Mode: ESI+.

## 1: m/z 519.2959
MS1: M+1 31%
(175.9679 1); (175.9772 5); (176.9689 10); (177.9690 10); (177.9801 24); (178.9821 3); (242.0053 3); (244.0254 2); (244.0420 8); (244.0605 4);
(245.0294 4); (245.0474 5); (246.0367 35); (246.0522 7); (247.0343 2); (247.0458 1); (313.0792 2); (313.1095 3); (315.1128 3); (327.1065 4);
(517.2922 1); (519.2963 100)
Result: Not annotated. Retention time: 6.1 min. Collision energy 20.

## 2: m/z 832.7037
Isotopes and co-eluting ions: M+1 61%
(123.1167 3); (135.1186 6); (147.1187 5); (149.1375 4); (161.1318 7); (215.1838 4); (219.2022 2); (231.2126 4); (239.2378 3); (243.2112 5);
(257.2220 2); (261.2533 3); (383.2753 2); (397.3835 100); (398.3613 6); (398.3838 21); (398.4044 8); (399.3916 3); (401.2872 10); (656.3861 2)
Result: Level 2: Sitoindoside I | C51H90O7 | [M+NH4]+ | CCCCCCCCCCCCCCCC(=O)OCC1OC(OC2CCC3(C)C(=CCC4C3CCC3(C)C(C(C)CCC(CC)C(C)C)CCC43)C2)C(O)C(O)C1O Chain, branch and double-bond positions are not determined. Retention time: 6.4 min. Collision energy 20.
Peak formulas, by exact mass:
  123.1167 C9H15+
  161.1318 C12H17+
  239.2378 C16H31O+
  243.2112 C18H27+
  383.2753 C29H35+
  397.3835 C29H49+

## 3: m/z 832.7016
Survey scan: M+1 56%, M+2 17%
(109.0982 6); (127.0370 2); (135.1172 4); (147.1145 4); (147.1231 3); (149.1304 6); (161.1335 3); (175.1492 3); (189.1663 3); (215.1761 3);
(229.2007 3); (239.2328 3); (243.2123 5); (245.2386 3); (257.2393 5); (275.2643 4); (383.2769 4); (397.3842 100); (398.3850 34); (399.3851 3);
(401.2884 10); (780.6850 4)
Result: Sitoindoside I, C51H90O7, [M+NH4]+, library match (level 2). SMILES CCCCCCCCCCCCCCCC(=O)OCC1OC(OC2CCC3(C)C(=CCC4C3CCC3(C)C(C(C)CCC(CC)C(C)C)CCC43)C2)C(O)C(O)C1O Chain isomers are possible. Retention time: 6.4 min. Collision energy 20.
Peak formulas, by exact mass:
  135.1172 C10H15+
  397.3842 C29H49+
  401.2884 C22H41O6+

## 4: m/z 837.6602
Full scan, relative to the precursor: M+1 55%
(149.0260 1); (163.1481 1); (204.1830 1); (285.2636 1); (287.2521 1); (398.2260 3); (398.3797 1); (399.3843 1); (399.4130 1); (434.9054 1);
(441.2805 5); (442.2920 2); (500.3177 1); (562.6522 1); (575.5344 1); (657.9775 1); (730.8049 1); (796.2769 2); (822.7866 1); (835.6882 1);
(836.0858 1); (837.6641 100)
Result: Not annotated. Retention time: 6.4 min. Collision energy 20.

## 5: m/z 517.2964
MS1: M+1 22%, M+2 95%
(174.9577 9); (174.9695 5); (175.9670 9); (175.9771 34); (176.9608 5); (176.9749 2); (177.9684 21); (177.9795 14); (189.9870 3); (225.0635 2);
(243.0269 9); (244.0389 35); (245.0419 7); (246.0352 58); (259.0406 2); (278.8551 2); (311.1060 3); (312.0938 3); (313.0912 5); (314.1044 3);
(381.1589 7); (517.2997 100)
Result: Not annotated. Retention time: 6.1 min. Collision energy 20.

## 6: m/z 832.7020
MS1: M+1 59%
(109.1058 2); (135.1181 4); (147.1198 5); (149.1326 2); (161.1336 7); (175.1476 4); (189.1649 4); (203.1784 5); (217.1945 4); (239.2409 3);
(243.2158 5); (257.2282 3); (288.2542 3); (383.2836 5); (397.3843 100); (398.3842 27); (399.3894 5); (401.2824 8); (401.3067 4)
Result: Level 2: Sitoindoside I | C51H90O7 | [M+NH4]+ | CCCCCCCCCCCCCCCC(=O)OCC1OC(OC2CCC3(C)C(=CCC4C3CCC3(C)C(C(C)CCC(CC)C(C)C)CCC43)C2)C(O)C(O)C1O The spectrum does not place double bonds or branches. Retention time: 6.4 min. Collision energy 20.
Peak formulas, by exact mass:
  149.1326 C11H17+
  175.1476 C13H19+
  203.1784 C15H23+
  217.1945 C16H25+
  397.3843 C29H49+

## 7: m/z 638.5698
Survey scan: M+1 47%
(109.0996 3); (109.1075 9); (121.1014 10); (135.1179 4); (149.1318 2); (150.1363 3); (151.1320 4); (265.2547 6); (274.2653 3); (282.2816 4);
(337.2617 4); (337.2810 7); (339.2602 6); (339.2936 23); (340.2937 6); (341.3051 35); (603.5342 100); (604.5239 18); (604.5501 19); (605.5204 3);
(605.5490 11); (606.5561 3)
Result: Composition C39H76NO5+; not identified further. Retention time: 5.8 min. Collision energy 20.
Peak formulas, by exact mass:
  121.1014 C9H13+
  339.2936 C24H37N+•
  341.3051 C21H41O3+
  603.5342 C39H71O4+ (H2O + NH3 lost)

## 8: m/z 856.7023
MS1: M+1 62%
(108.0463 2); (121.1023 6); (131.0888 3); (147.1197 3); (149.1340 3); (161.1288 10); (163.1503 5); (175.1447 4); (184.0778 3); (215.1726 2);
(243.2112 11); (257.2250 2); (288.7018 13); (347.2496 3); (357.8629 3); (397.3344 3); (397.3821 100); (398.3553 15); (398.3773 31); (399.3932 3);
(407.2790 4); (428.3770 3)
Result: Composition C53H94NO7+; not identified further. Retention time: 6.2 min. Collision energy 20.
Peak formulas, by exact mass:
  243.2112 C18H27+
  397.3821 C29H49+
  398.3553 C28H46O+•
  398.3773 C28H48N+

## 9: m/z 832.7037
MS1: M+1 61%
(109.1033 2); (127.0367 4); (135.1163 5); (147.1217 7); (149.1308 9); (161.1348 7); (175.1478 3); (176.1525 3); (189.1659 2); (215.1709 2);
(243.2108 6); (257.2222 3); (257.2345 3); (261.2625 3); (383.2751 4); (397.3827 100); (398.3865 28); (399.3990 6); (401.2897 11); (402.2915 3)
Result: Sitoindoside I, C51H90O7, [M+NH4]+, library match (level 2). SMILES CCCCCCCCCCCCCCCC(=O)OCC1OC(OC2CCC3(C)C(=CCC4C3CCC3(C)C(C(C)CCC(CC)C(C)C)CCC43)C2)C(O)C(O)C1O Chain isomers are possible. Retention time: 6.4 min. Collision energy 20.
Peak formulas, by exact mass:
  135.1163 C10H15+
  175.1478 C13H19+
  243.2108 C18H27+
  383.2751 C29H35+
  397.3827 C29H49+
  401.2897 C22H41O6+

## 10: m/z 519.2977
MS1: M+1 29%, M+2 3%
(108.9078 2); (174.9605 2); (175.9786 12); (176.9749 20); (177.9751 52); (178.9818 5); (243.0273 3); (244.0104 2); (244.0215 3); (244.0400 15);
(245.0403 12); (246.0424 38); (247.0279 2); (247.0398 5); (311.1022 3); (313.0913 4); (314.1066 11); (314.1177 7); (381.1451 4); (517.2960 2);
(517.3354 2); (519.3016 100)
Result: No annotation. Retention time: 6.1 min. Collision energy 20.

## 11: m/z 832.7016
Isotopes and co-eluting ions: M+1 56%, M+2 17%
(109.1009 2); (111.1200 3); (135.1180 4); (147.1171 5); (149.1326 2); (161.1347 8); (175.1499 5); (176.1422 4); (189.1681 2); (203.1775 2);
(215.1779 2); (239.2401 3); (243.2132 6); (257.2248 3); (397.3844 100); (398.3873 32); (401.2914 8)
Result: Level 2: Sitoindoside I | C51H90O7 | [M+NH4]+ | CCCCCCCCCCCCCCCC(=O)OCC1OC(OC2CCC3(C)C(=CCC4C3CCC3(C)C(C(C)CCC(CC)C(C)C)CCC43)C2)C(O)C(O)C1O The spectrum does not place double bonds or branches. Retention time: 6.4 min. Collision energy 20.
Peak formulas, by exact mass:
  109.1009 C8H13+
  147.1171 C11H15+
  149.1326 C11H17+
  397.3844 C29H49+
  401.2914 C22H41O6+

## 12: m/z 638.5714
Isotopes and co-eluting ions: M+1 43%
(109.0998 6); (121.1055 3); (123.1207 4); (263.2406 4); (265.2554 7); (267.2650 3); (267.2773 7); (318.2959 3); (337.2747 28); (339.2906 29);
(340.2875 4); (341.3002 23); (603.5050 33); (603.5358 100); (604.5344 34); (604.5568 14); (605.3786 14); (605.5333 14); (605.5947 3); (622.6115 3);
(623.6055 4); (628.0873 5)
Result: [M+NH4]+ of DG 36:2, C39H72O5 (rule-based lipid annotation). Retention time: 5.8 min. Collision energy 20.
Peak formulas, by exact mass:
  337.2747 C21H37O3+
  339.2906 C21H39O3+
  603.5358 C39H71O4+ (H2O + NH3 lost)

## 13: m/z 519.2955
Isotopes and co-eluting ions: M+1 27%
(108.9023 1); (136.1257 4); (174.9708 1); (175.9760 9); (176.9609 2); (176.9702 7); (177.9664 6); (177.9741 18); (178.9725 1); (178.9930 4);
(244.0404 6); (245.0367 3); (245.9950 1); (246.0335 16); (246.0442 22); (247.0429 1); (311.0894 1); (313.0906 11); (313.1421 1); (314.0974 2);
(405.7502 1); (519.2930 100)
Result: Not annotated. Retention time: 6.1 min. Collision energy 20.

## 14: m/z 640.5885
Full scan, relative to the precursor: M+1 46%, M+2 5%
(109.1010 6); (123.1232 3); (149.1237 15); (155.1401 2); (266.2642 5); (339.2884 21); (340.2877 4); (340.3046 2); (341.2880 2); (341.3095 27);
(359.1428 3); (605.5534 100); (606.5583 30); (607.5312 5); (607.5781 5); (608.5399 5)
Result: Composition C39H78NO5+; not identified further. Retention time: 6.2 min. Collision energy 20.
Peak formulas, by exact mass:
  109.1010 C8H13+
  339.2884 C21H39O3+
  341.3095 C24H39N+•
  605.5534 C39H73O4+ (H2O + NH3 lost)

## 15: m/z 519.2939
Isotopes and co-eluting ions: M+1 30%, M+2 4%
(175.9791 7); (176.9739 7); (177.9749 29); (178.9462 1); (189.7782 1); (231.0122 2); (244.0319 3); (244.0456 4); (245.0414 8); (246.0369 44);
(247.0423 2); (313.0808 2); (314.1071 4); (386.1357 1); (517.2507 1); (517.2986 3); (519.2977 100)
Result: Unassigned. Retention time: 6.1 min. Collision energy 20.

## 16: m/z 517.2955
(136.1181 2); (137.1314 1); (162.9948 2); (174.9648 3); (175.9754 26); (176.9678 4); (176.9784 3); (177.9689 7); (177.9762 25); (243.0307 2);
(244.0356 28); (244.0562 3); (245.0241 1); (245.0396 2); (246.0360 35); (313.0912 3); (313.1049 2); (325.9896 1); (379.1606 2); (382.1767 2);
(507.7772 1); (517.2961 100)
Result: No annotation. Retention time: 6.1 min. Collision energy 20.

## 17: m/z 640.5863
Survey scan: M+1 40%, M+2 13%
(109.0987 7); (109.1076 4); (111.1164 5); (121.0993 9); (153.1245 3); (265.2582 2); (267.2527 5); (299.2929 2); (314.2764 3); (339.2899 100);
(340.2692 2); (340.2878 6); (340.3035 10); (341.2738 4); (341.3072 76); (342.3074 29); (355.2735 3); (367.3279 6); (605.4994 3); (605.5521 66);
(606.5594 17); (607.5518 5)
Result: Composition C39H78NO5+; not identified further. Likely class: Glycerolipids. Retention time: 6.1 min. Collision energy 20.
Peak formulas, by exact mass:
  111.1164 C8H15+
  339.2899 C21H39O3+
  341.3072 C24H39N+•
  605.5521 C39H73O4+ (H2O + NH3 lost)

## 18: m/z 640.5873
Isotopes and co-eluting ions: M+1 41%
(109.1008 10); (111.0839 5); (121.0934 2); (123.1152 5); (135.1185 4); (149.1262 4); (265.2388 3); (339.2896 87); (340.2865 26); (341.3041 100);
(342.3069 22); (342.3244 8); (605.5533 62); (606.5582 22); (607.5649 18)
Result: Composition C39H78NO5+; not identified further. Retention time: 6.1 min. Collision energy 20.
Peak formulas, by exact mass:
  109.1008 C8H13+
  339.2896 C21H39O3+
  340.2865 C20H38NO3+
  341.3041 C21H41O3+
  605.5533 C39H73O4+ (H2O + NH3 lost)

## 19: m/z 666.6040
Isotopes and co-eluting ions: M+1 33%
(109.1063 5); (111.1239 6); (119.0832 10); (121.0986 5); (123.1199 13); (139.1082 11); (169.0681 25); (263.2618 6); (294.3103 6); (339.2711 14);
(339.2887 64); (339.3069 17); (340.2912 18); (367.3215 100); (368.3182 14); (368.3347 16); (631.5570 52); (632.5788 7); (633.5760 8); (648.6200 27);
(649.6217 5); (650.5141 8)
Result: C41H76O5, seen as [M+NH4]+: DG 18:1_20:1. Double-bond positions are not determined. Retention time: 6.1 min. Collision energy 20.
Peak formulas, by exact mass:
  339.2887 C21H39O3+
  367.3215 C23H43O3+

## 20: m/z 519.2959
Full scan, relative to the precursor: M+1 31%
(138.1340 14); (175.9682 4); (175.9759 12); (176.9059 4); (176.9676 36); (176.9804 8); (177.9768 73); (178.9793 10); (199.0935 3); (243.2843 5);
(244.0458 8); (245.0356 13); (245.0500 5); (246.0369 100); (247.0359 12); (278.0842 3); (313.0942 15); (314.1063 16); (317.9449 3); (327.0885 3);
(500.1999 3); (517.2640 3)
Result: No annotation. Retention time: 6.1 min. Collision energy 20.

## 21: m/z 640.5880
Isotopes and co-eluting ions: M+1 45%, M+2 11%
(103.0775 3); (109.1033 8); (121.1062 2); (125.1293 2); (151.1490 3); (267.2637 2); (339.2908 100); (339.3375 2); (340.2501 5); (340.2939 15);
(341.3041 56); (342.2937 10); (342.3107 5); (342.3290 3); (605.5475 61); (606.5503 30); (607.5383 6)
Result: diacylglycerol; DG 18:0_18:1; C39H74O5; [M+NH4]+. Retention time: 6.1 min. Collision energy 20.
Peak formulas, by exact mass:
  339.2908 C21H39O3+
  340.2501 C19H34NO4+
  341.3041 C21H41O3+
  605.5475 C39H73O4+ (H2O + NH3 lost)

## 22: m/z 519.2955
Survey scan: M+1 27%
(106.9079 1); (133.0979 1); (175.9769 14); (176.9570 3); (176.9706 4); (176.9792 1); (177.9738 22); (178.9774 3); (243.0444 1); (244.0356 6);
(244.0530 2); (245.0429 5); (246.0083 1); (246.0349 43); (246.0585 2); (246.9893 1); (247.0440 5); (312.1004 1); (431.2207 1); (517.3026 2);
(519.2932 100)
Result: No annotation. Retention time: 6.1 min. Collision energy 20.

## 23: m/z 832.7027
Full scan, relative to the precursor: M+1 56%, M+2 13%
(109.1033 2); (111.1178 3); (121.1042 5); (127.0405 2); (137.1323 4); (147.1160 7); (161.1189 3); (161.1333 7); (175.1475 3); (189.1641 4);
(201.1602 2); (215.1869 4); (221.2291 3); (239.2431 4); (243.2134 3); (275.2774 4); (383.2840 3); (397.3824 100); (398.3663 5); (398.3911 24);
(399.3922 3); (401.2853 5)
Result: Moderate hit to Sitoindoside I, CCCCCCCCCCCCCCCC(=O)OCC1OC(OC2CCC3(C)C(=CCC4C3CCC3(C)C(C(C)CCC(CC)C(C)C)CCC43)C2)C(O)C(O)C1O; C51H90O7 as [M+NH4]+. The formula is firmer than the structure. Branching and double-bond position are not determined by this spectrum. Retention time: 6.4 min. Collision energy 20.
Peak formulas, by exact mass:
  111.1178 C8H15+
  137.1323 C10H17+
  147.1160 C11H15+
  161.1333 C12H17+
  175.1475 C13H19+
  189.1641 C14H21+
  397.3824 C29H49+
  398.3911 C29H50+•
  401.2853 C29H37O+

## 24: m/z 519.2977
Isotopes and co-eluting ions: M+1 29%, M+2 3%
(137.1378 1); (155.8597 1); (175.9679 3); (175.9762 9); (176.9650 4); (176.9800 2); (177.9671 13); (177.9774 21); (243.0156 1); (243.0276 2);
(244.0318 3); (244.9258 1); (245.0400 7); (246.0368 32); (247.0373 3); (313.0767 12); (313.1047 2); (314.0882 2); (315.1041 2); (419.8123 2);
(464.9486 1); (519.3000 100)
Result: Not annotated. Retention time: 6.1 min. Collision energy 20.

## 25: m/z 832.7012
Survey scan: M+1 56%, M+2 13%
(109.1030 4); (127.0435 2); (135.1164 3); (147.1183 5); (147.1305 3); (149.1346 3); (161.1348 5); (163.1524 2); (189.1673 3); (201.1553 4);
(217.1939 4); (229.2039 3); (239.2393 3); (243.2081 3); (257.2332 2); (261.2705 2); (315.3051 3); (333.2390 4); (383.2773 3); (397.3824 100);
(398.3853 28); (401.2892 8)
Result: Putatively Sitoindoside I (C51H90O7, [M+NH4]+): CCCCCCCCCCCCCCCC(=O)OCC1OC(OC2CCC3(C)C(=CCC4C3CCC3(C)C(C(C)CCC(CC)C(C)C)CCC43)C2)C(O)C(O)C1O Branching and double-bond position are not determined by this spectrum. Retention time: 6.4 min. Collision energy 20.
Peak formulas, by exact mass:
  135.1164 C10H15+
  217.1939 C16H25+
  315.3051 C23H39+
  383.2773 C22H39O5+
  397.3824 C29H49+
  401.2892 C22H41O6+

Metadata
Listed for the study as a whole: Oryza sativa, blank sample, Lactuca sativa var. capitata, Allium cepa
Acquired on: Waters Xevo G2 Q-Tof
Sample: organism: Oryza sativa; cultivar: Koshihikari; tissue: caryopsis
Title: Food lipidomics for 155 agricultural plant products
